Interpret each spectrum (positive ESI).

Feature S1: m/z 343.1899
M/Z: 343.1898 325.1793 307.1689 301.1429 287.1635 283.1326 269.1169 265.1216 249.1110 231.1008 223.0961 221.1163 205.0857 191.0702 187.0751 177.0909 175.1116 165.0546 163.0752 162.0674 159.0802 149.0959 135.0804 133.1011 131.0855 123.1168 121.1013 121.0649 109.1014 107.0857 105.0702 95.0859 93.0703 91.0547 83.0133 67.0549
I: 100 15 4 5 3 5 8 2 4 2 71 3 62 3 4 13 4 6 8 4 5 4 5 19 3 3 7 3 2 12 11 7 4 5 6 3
ion: [precursor] [C21H25O3+ loss of H2O] [C21H23O2+ loss of 2 H2O] [C18H21O4+ loss of C3H6] [C18H23O3+ loss of C3H4O] [C18H19O3+ loss of C3H8O] [C17H17O3+ loss of C4H10O] - - - [C12H15O4+ loss of C9H12] - [C12H13O3+ loss of C9H14O] [C11H11O3+ loss of C10H16O] [C12H11O2+ loss of C9H16O2] [C11H13O2+ loss of C10H14O2] [C12H15O+ loss of C9H12O3] [C9H9O3+ loss of C12H18O] [C10H11O2+ loss of C11H16O2] - [C11H11O+ loss of C10H16O3] [C10H13O+ loss of C11H14O3] [C9H11O+] [C10H13+] [C10H11+] [C9H15+] [C9H13+] [C8H9O+] - [C8H11+] [C8H9+] [C7H11+] [C7H9+] [C7H7+] [C4H3O2+] [C5H7+]
Assignment: Ion formula C21H27O4+; adduct and structure open. Estimated probability 1.00. Energy setting: 27.5.

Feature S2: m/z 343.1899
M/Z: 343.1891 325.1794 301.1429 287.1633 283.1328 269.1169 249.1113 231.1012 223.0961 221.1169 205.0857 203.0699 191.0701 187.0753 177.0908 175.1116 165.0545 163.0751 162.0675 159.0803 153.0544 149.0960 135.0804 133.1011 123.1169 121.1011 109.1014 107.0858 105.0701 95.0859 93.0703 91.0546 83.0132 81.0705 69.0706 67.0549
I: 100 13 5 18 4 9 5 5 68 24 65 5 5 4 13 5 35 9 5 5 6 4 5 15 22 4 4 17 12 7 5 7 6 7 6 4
ion: [precursor] [C21H25O3+ loss of H2O] [C18H21O4+ loss of C3H6] [C18H23O3+ loss of C3H4O] [C18H19O3+ loss of C3H8O] [C17H17O3+ loss of C4H10O] - [C14H15O3+ loss of C7H12O] [C12H15O4+ loss of C9H12] [C13H17O3+ loss of C8H10O] [C12H13O3+ loss of C9H14O] [C12H11O3+ loss of C9H16O] [C11H11O3+ loss of C10H16O] [C12H11O2+ loss of C9H16O2] [C11H13O2+ loss of C10H14O2] [C12H15O+ loss of C9H12O3] [C9H9O3+ loss of C12H18O] [C10H11O2+ loss of C11H16O2] - [C11H11O+ loss of C10H16O3] [C8H9O3+ loss of C13H18O] [C10H13O+ loss of C11H14O3] [C9H11O+] [C10H13+] [C9H15+] [C9H13+] [C8H13+] [C8H11+] [C8H9+] [C7H11+] [C7H9+] [C7H7+] [C4H3O2+] [C6H9+] [C5H9+] [C5H7+]
Assignment: Ion formula C21H27O4+; adduct and structure open. Estimated probability 1.00. Energy setting: 27.5.

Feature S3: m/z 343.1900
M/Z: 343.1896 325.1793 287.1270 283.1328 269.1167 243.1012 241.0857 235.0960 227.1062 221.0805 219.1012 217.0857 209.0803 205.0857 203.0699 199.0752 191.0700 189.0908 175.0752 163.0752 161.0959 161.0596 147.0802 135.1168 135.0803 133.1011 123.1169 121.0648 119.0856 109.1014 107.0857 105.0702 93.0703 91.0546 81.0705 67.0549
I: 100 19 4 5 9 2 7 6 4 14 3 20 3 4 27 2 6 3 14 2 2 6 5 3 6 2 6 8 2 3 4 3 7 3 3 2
ion: [precursor] [C21H25O3+ loss of H2O] [C17H19O4+ loss of C4H8] [C18H19O3+ loss of C3H8O] [C17H17O3+ loss of C4H10O] [C15H15O3+ loss of C6H12O] [C15H13O3+ loss of C6H14O] [C13H15O4+ loss of C8H12] [C15H15O2+ loss of C6H12O2] [C12H13O4+ loss of C9H14] [C13H15O3+ loss of C8H12O] [C13H13O3+ loss of C8H14O] [C11H13O4+ loss of C10H14] [C12H13O3+ loss of C9H14O] [C12H11O3+ loss of C9H16O] [C13H11O2+ loss of C8H16O2] [C11H11O3+ loss of C10H16O] [C12H13O2+ loss of C9H14O2] [C11H11O2+ loss of C10H16O2] [C10H11O2+ loss of C11H16O2] [C11H13O+ loss of C10H14O3] [C10H9O2+ loss of C11H18O2] [C10H11O+ loss of C11H16O3] [C10H15+] [C9H11O+] [C10H13+] [C9H15+] [C8H9O+] [C9H11+] [C8H13+] [C8H11+] [C8H9+] [C7H9+] [C7H7+] [C6H9+] [C5H7+]
Assignment: Ion formula C21H27O4+; adduct and structure open. Estimated probability 1.00. Energy setting: 27.5.

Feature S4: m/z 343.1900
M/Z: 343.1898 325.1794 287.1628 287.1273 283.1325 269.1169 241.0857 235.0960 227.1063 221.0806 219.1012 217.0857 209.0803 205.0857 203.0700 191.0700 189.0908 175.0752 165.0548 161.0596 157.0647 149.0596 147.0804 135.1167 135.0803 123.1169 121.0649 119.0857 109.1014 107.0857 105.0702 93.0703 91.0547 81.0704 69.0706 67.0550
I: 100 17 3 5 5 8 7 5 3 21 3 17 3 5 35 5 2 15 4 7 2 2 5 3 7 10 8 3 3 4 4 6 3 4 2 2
ion: [precursor] [C21H25O3+ loss of H2O] - [C17H19O4+ loss of C4H8] [C18H19O3+ loss of C3H8O] [C17H17O3+ loss of C4H10O] [C15H13O3+ loss of C6H14O] [C13H15O4+ loss of C8H12] [C15H15O2+ loss of C6H12O2] [C12H13O4+ loss of C9H14] [C13H15O3+ loss of C8H12O] [C13H13O3+ loss of C8H14O] [C11H13O4+ loss of C10H14] [C12H13O3+ loss of C9H14O] [C12H11O3+ loss of C9H16O] [C11H11O3+ loss of C10H16O] [C12H13O2+ loss of C9H14O2] [C11H11O2+ loss of C10H16O2] [C9H9O3+ loss of C12H18O] [C10H9O2+ loss of C11H18O2] [C11H9O+ loss of C10H18O3] [C9H9O2+ loss of C12H18O2] [C10H11O+ loss of C11H16O3] [C10H15+] [C9H11O+] [C9H15+] [C8H9O+] [C9H11+] [C8H13+] [C8H11+] [C8H9+] [C7H9+] [C7H7+] [C6H9+] [C5H9+] [C5H7+]
Assignment: Ion formula C21H27O4+; adduct and structure open. Estimated probability 1.00. Energy setting: 27.5.

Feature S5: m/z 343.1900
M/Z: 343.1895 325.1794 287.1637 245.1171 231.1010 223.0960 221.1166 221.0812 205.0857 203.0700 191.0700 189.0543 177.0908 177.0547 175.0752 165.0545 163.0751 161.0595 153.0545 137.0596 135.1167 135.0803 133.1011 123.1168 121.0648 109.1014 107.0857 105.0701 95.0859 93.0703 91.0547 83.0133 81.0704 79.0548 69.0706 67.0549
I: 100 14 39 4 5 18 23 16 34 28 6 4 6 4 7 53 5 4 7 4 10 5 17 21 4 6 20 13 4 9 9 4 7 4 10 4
ion: [precursor] [C21H25O3+ loss of H2O] [C18H23O3+ loss of C3H4O] [C15H17O3+ loss of C6H10O] [C14H15O3+ loss of C7H12O] [C12H15O4+ loss of C9H12] [C13H17O3+ loss of C8H10O] [C12H13O4+ loss of C9H14] [C12H13O3+ loss of C9H14O] [C12H11O3+ loss of C9H16O] [C11H11O3+ loss of C10H16O] [C11H9O3+ loss of C10H18O] [C11H13O2+ loss of C10H14O2] [C10H9O3+ loss of C11H18O] [C11H11O2+ loss of C10H16O2] [C9H9O3+ loss of C12H18O] [C10H11O2+ loss of C11H16O2] [C10H9O2+ loss of C11H18O2] [C8H9O3+ loss of C13H18O] [C8H9O2+] [C10H15+] [C9H11O+] [C10H13+] [C9H15+] [C8H9O+] [C8H13+] [C8H11+] [C8H9+] [C7H11+] [C7H9+] [C7H7+] [C4H3O2+] [C6H9+] [C6H7+] [C5H9+] [C5H7+]
Assignment: Ion formula C21H27O4+; adduct and structure open. Estimated probability 0.99. Energy setting: 27.5.

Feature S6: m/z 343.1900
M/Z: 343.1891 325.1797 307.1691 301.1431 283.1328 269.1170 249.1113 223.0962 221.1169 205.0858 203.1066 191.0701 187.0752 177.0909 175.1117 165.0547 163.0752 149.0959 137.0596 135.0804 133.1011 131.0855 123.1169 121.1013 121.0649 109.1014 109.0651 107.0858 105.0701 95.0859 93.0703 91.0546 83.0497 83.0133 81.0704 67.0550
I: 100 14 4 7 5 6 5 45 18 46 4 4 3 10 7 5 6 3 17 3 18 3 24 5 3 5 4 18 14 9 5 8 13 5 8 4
ion: [precursor] [C21H25O3+ loss of H2O] [C21H23O2+ loss of 2 H2O] [C18H21O4+ loss of C3H6] [C18H19O3+ loss of C3H8O] [C17H17O3+ loss of C4H10O] - [C12H15O4+ loss of C9H12] [C13H17O3+ loss of C8H10O] [C12H13O3+ loss of C9H14O] [C13H15O2+ loss of C8H12O2] [C11H11O3+ loss of C10H16O] [C12H11O2+ loss of C9H16O2] [C11H13O2+ loss of C10H14O2] [C12H15O+ loss of C9H12O3] [C9H9O3+ loss of C12H18O] [C10H11O2+ loss of C11H16O2] [C10H13O+ loss of C11H14O3] [C8H9O2+] [C9H11O+] [C10H13+] [C10H11+] [C9H15+] [C9H13+] [C8H9O+] [C8H13+] [C7H9O+] [C8H11+] [C8H9+] [C7H11+] [C7H9+] [C7H7+] [C5H7O+] [C4H3O2+] [C6H9+] [C5H7+]
Assignment: Ion formula C21H27O4+; adduct and structure open. Estimated probability 1.00. Energy setting: 27.5.

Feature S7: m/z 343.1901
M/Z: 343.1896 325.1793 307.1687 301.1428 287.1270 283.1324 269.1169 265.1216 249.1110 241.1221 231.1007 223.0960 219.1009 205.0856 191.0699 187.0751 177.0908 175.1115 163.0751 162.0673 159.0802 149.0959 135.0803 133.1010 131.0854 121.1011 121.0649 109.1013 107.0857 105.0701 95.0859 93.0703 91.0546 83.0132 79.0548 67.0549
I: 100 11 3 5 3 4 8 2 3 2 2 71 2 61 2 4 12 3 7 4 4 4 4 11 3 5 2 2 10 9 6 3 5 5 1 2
ion: [precursor] [C21H25O3+ loss of H2O] [C21H23O2+ loss of 2 H2O] [C18H21O4+ loss of C3H6] - [C18H19O3+ loss of C3H8O] [C17H17O3+ loss of C4H10O] - - - - [C12H15O4+ loss of C9H12] - [C12H13O3+ loss of C9H14O] - [C12H11O2+ loss of C9H16O2] [C11H13O2+ loss of C10H14O2] [C12H15O+ loss of C9H12O3] [C10H11O2+ loss of C11H16O2] - [C11H11O+ loss of C10H16O3] [C10H13O+ loss of C11H14O3] [C9H11O+] [C10H13+] - [C9H13+] - - [C8H11+] [C8H9+] [C7H11+] [C7H9+] [C7H7+] [C4H3O2+] - -
Assignment: Ion formula C21H27O4+; adduct and structure open. Estimated probability 1.00. Energy setting: 27.5.

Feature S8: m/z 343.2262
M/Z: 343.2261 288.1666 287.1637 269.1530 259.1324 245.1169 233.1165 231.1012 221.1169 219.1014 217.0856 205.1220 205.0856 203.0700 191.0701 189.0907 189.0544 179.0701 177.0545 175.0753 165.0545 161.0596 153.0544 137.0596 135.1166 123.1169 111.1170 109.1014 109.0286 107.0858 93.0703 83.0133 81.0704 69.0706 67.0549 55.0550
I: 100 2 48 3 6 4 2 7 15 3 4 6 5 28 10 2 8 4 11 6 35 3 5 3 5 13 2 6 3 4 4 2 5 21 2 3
ion: [precursor] - [C18H23O3+ loss of C4H8] [C18H21O2+ loss of C4H10O] [C16H19O3+ loss of C6H12] [C15H17O3+ loss of C7H14] - [C14H15O3+ loss of C8H16] [C13H17O3+ loss of C9H14] [C13H15O3+ loss of C9H16] [C13H13O3+ loss of C9H18] [C13H17O2+ loss of C9H14O] [C12H13O3+ loss of C10H18] [C12H11O3+ loss of C10H20] [C11H11O3+ loss of C11H20] [C12H13O2+ loss of C10H18O] [C11H9O3+ loss of C11H22] [C10H11O3+ loss of C12H20] [C10H9O3+ loss of C12H22] [C11H11O2+ loss of C11H20O] [C9H9O3+ loss of C13H22] [C10H9O2+ loss of C12H22O] [C8H9O3+ loss of C14H22] [C8H9O2+] [C10H15+] [C9H15+] [C8H15+] [C8H13+] [C6H5O2+] [C8H11+] [C7H9+] [C4H3O2+] [C6H9+] [C5H9+] [C5H7+] [C4H7+]
Assignment: Ion formula C22H31O3+; adduct and structure open. Estimated probability 1.00. Energy setting: 27.5.

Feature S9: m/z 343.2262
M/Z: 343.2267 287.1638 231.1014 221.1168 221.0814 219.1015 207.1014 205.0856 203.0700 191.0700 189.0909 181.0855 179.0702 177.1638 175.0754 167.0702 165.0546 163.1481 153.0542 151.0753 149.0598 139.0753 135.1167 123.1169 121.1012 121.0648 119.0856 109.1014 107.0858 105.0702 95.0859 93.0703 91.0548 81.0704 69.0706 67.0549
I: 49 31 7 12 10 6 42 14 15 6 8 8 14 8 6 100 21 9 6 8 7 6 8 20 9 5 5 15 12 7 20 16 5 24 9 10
ion: [precursor] [C18H23O3+ loss of C4H8] [C14H15O3+ loss of C8H16] [C13H17O3+ loss of C9H14] - [C13H15O3+ loss of C9H16] [C12H15O3+ loss of C10H16] [C12H13O3+ loss of C10H18] [C12H11O3+ loss of C10H20] [C11H11O3+ loss of C11H20] [C12H13O2+ loss of C10H18O] [C10H13O3+ loss of C12H18] [C10H11O3+ loss of C12H20] [C13H21+ loss of C9H10O3] [C11H11O2+ loss of C11H20O] [C9H11O3+ loss of C13H20] [C9H9O3+ loss of C13H22] [C12H19+ loss of C10H12O3] [C8H9O3+ loss of C14H22] [C9H11O2+ loss of C13H20O] [C9H9O2+ loss of C13H22O] [C8H11O2+] [C10H15+] [C9H15+] [C9H13+] [C8H9O+] [C9H11+] [C8H13+] [C8H11+] [C8H9+] [C7H11+] [C7H9+] [C7H7+] [C6H9+] [C5H9+] [C5H7+]
Assignment: Ion formula C22H31O3+; adduct and structure open. Estimated probability 0.99. Energy setting: 27.5.

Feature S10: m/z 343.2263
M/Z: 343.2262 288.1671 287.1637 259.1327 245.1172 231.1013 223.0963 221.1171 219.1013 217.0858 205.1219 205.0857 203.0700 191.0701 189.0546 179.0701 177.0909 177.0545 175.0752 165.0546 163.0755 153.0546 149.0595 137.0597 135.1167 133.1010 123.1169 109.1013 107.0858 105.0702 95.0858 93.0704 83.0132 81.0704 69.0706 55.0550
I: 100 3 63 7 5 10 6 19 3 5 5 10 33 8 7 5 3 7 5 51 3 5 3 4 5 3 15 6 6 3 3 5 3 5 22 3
ion: [precursor] - [C18H23O3+ loss of C4H8] [C16H19O3+ loss of C6H12] [C15H17O3+ loss of C7H14] [C14H15O3+ loss of C8H16] - [C13H17O3+ loss of C9H14] [C13H15O3+ loss of C9H16] [C13H13O3+ loss of C9H18] [C13H17O2+ loss of C9H14O] [C12H13O3+ loss of C10H18] [C12H11O3+ loss of C10H20] [C11H11O3+ loss of C11H20] [C11H9O3+ loss of C11H22] [C10H11O3+ loss of C12H20] [C11H13O2+ loss of C11H18O] [C10H9O3+ loss of C12H22] [C11H11O2+ loss of C11H20O] [C9H9O3+ loss of C13H22] [C10H11O2+ loss of C12H20O] [C8H9O3+ loss of C14H22] [C9H9O2+ loss of C13H22O] [C8H9O2+] [C10H15+] [C10H13+] [C9H15+] [C8H13+] [C8H11+] [C8H9+] [C7H11+] [C7H9+] [C4H3O2+] [C6H9+] [C5H9+] [C4H7+]
Assignment: Ion formula C22H31O3+; adduct and structure open. Estimated probability 1.00. Energy setting: 27.5.

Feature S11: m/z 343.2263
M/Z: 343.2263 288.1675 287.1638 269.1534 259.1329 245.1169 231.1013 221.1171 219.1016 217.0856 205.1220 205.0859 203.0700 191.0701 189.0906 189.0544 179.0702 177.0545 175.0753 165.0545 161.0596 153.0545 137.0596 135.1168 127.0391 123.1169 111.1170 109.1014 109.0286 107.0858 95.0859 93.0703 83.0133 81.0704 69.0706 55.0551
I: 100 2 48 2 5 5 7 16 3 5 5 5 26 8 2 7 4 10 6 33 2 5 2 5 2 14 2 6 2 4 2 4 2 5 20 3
ion: [precursor] - [C18H23O3+ loss of C4H8] [C18H21O2+ loss of C4H10O] [C16H19O3+ loss of C6H12] [C15H17O3+ loss of C7H14] [C14H15O3+ loss of C8H16] [C13H17O3+ loss of C9H14] [C13H15O3+ loss of C9H16] [C13H13O3+ loss of C9H18] [C13H17O2+ loss of C9H14O] [C12H13O3+ loss of C10H18] [C12H11O3+ loss of C10H20] [C11H11O3+ loss of C11H20] [C12H13O2+ loss of C10H18O] [C11H9O3+ loss of C11H22] [C10H11O3+ loss of C12H20] [C10H9O3+ loss of C12H22] [C11H11O2+ loss of C11H20O] [C9H9O3+ loss of C13H22] [C10H9O2+ loss of C12H22O] [C8H9O3+ loss of C14H22] [C8H9O2+] [C10H15+] [C6H7O3+] [C9H15+] [C8H15+] [C8H13+] [C6H5O2+] [C8H11+] - [C7H9+] [C4H3O2+] [C6H9+] [C5H9+] [C4H7+]
Assignment: Ion formula C22H31O3+; adduct and structure open. Estimated probability 1.00. Energy setting: 27.5.

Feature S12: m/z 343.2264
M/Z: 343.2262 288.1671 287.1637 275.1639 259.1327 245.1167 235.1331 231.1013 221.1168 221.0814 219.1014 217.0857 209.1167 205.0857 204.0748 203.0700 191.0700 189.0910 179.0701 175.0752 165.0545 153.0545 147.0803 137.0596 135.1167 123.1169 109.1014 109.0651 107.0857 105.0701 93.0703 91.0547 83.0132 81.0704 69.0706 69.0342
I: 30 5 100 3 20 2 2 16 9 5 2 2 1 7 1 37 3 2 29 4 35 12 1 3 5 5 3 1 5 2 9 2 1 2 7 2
ion: [precursor] - [C18H23O3+ loss of C4H8] - [C16H19O3+ loss of C6H12] - - [C14H15O3+ loss of C8H16] [C13H17O3+ loss of C9H14] - - - - [C12H13O3+ loss of C10H18] - [C12H11O3+ loss of C10H20] - - [C10H11O3+ loss of C12H20] [C11H11O2+ loss of C11H20O] [C9H9O3+ loss of C13H22] [C8H9O3+ loss of C14H22] - - [C10H15+] [C9H15+] - - [C8H11+] - [C7H9+] - - - [C5H9+] -
Assignment: Ion formula C22H31O3+; adduct and structure open. Estimated probability 1.00. Energy setting: 27.5.

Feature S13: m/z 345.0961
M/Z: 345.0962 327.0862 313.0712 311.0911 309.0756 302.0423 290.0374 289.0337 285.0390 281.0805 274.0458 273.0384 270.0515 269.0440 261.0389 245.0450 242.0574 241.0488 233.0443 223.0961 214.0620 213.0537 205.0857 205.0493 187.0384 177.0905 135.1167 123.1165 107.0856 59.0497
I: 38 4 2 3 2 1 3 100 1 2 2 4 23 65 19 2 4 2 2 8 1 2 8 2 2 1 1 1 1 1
ion: [precursor] [C18H15O6+ loss of H2O] - - - - - [C14H9O7+ loss of C4H8] - - - - [C15H10O5+•] [C15H9O5+ loss of C3H8O2] [C13H9O6+ loss of C5H8O] - - - - - - - [C12H13O3+ loss of C6H4O4] - - - - - - -
Assignment: Ion C18H17O7+, likely [M+H]+ of C18H16O7; structure open. Estimated probability 0.92. Energy setting: 27.5.

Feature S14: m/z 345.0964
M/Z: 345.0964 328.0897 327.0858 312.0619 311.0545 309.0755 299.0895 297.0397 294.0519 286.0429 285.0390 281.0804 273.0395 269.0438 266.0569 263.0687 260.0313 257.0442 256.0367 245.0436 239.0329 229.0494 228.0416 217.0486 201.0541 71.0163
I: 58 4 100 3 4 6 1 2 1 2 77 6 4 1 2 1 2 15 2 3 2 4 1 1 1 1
ion: [precursor] - [C18H15O6+ loss of H2O] - - [C18H13O5+ loss of 2 H2O] - - - - [C15H9O6+ loss of C3H8O] [C17H13O4+ loss of CH2O2 + H2O] - - - - - [C14H9O5+ loss of C4H8O2] - - - [C13H9O4+ loss of C5H8O3] - - - -
Assignment: Ion C18H17O7+, likely [M+H]+ of C18H16O7; structure open. Class: Benzopyrans. Estimated probability 0.96. Energy setting: 27.5.

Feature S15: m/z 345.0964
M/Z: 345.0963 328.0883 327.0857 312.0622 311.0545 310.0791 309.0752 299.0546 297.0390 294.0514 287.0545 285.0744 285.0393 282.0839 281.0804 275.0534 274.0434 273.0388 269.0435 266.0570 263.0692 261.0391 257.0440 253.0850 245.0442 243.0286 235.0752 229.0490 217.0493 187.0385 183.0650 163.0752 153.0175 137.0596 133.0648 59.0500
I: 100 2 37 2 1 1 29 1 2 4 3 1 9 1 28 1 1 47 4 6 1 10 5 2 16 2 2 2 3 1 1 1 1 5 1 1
ion: [precursor] - [C18H15O6+ loss of H2O] - - - [C18H13O5+ loss of 2 H2O] - [C16H9O6+ loss of C2H8O] - [C15H11O6+ loss of C3H6O] - [C15H9O6+ loss of C3H8O] - [C17H13O4+ loss of CH2O2 + H2O] - - [C14H9O6+ loss of C4H8O] - [C16H10O4+•] - [C13H9O6+ loss of C5H8O] [C14H9O5+ loss of C4H8O2] - [C13H9O5+ loss of C5H8O2] - - [C13H9O4+ loss of C5H8O3] [C12H9O4+ loss of C6H8O3] - - - - [C8H9O2+] - -
Assignment: Ion C18H17O7+, likely [M+H]+ of C18H16O7; structure open. Class: Benzopyrans. Estimated probability 0.94. Energy setting: 27.5.

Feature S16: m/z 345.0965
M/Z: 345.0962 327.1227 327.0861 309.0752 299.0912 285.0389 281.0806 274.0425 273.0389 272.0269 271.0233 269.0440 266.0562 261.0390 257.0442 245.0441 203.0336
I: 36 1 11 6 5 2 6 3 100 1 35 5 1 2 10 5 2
ion: [precursor] - [C18H15O6+ loss of H2O] [C18H13O5+ loss of 2 H2O] [C17H15O5+ loss of CH2O2] - [C17H13O4+ loss of CH2O2 + H2O] - [C14H9O6+ loss of C4H8O] - - [C15H9O5+ loss of C3H8O2] - - [C14H9O5+ loss of C4H8O2] [C13H9O5+ loss of C5H8O2] -
Assignment: Ion formula C18H17O7+; adduct and structure open. Class: Benzopyrans. Estimated probability 1.00. Energy setting: 27.5.

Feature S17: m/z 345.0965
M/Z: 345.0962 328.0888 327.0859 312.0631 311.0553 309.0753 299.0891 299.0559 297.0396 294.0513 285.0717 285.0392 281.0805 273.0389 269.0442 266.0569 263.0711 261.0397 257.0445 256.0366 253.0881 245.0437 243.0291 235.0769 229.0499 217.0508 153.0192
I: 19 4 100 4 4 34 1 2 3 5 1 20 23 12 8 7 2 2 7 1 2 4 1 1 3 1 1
ion: [precursor] - [C18H15O6+ loss of H2O] - [C17H11O6+ loss of CH6O] [C18H13O5+ loss of 2 H2O] - - - - - [C15H9O6+ loss of C3H8O] [C17H13O4+ loss of CH2O2 + H2O] [C14H9O6+ loss of C4H8O] [C15H9O5+ loss of C3H8O2] - - - [C14H9O5+ loss of C4H8O2] - - [C13H9O5+ loss of C5H8O2] - - - - -
Assignment: Ion C18H17O7+, likely [M+H]+ of C18H16O7; structure open. Class: Benzopyrans. Estimated probability 0.98. Energy setting: 27.5.

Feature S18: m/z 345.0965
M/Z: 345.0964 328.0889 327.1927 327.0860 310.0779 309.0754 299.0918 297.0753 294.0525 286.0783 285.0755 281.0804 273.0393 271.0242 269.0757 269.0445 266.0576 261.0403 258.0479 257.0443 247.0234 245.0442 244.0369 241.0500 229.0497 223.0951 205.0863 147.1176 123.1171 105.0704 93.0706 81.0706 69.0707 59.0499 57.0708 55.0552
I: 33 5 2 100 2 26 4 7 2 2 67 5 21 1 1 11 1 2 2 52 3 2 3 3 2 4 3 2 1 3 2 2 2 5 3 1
ion: [precursor] - - [C18H15O6+ loss of H2O] - [C18H13O5+ loss of 2 H2O] [C17H15O5+ loss of CH2O2] [C17H13O5+ loss of CH4O2] - - [C16H13O5+ loss of C2H4O2] [C17H13O4+ loss of CH2O2 + H2O] [C14H9O6+ loss of C4H8O] - - [C15H9O5+ loss of C3H8O2] - - - [C14H9O5+ loss of C4H8O2] - - - - - - - - - - - - - [C3H7O+] - -
Assignment: Ion formula C18H17O7+; adduct and structure open. Class: Benzopyrans. Estimated probability 1.00. Energy setting: 27.5.

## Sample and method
Source given for the study: Hypericum longistylum
Acquired on: Q Exactive
Title: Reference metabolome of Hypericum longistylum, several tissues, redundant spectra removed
